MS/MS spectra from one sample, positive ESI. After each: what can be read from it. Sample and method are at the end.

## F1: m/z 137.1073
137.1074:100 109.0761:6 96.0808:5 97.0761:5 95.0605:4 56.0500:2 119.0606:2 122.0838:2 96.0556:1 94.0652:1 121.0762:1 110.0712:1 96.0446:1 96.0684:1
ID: Ion formula C8H13N2+; adduct and structure open. Elutes at 706 s.

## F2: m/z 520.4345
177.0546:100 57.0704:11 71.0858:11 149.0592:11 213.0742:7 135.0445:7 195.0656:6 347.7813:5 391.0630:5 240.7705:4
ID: Assigned ions: 177.0546 C10H9O3+, 149.0592 C9H9O2+, 71.0858 C5H11+, 57.0704 C4H9+. Likely formula C32H54O4 ([M+NH4]+, ion C32H58NO4+). Elutes at 602 s.

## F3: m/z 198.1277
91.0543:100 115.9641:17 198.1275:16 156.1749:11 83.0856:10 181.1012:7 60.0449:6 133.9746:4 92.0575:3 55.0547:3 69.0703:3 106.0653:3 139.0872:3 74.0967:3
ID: Ion formula C14H16N+; adduct and structure open. Likely class: Benzene and substituted derivatives. Elutes at 708 s.

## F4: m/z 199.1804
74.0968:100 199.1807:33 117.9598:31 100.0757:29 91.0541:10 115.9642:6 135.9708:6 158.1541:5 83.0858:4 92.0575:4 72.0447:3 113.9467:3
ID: Likely formula C11H22N2O ([M+H]+, ion C11H23N2O+). Likely class: Organic carbonic acids and derivatives. Elutes at 535 s.
Ranked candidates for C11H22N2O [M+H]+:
  3-cyclohexyl-1,1-diethylurea, CCN(CC)C(=O)NC1CCCCC1 (0.38)
  other (0.62)

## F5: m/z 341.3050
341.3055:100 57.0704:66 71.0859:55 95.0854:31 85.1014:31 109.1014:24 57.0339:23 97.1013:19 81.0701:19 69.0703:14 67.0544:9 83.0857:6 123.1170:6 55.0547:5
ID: Ion formula C21H41O3+; adduct and structure open. Likely class: Glycerolipids. Elutes at 400 s.

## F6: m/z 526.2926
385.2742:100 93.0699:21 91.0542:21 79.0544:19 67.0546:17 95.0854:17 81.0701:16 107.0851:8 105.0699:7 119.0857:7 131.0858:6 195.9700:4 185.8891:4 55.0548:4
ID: Assigned ions: 385.2742 C25H37O3+, 93.0699 C7H9+. Lipid: LPE 22:6 (C27H44NO7P, [M+H]+). Elutes at 706 s.

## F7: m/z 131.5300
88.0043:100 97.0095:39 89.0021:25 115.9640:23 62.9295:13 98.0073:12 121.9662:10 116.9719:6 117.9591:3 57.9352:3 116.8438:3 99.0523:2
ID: Unknown. Elutes at 612 s.

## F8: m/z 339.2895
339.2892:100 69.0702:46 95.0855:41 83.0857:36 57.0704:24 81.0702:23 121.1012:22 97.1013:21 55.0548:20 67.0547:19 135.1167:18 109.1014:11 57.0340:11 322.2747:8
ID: Likely formula C21H40O4 ([M+H-H2O]+, ion C21H39O3+). Likely class: Glycerolipids. Elutes at 410 s.

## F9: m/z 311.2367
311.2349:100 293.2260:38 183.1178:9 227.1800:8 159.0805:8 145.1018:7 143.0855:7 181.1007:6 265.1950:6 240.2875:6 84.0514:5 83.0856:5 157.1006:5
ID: Unknown. Elutes at 437 s.

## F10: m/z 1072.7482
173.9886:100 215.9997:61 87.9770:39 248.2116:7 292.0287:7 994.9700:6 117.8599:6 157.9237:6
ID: Unknown. Elutes at 675 s.

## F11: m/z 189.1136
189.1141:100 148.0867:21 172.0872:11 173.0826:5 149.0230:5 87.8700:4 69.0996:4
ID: Ion formula C10H13N4+; adduct and structure open. Elutes at 493 s.

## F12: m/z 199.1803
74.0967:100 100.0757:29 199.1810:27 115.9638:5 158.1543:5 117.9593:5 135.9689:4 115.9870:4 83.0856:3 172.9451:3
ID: Likely formula C11H22N2O ([M+H]+, ion C11H23N2O+). Likely class: Organic carbonic acids and derivatives. Elutes at 566 s.
Ranked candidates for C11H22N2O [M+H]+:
  3-cyclohexyl-1,1-diethylurea, CCN(CC)C(=O)NC1CCCCC1 (0.35)
  other (0.65)

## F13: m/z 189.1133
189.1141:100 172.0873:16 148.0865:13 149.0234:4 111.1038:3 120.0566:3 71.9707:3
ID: Assigned ions: 172.0873 C10H10N3+, 148.0865 C8H10N3+. Ion formula C10H13N4+; adduct and structure open. Elutes at 523 s.

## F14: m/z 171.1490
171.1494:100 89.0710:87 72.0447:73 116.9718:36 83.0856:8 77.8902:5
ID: Assigned ions: 89.0710 C3H9N2O+, 72.0447 C3H6NO+. Likely formula C9H18N2O ([M+H]+, ion C9H19N2O+). Elutes at 647 s.
Ranked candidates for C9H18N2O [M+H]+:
  3-Cyclohexyl-1,1-dimethylurea, CN(C)C(=O)NC1CCCCC1 (0.34)
  other (0.66)

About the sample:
Organism: Mus musculus
Instrument: Q Exactive
Preparation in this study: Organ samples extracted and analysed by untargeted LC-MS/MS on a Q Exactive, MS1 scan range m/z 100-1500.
Sex: female
Material: brain
Study: ABX 3D Mouse Plates 22-28
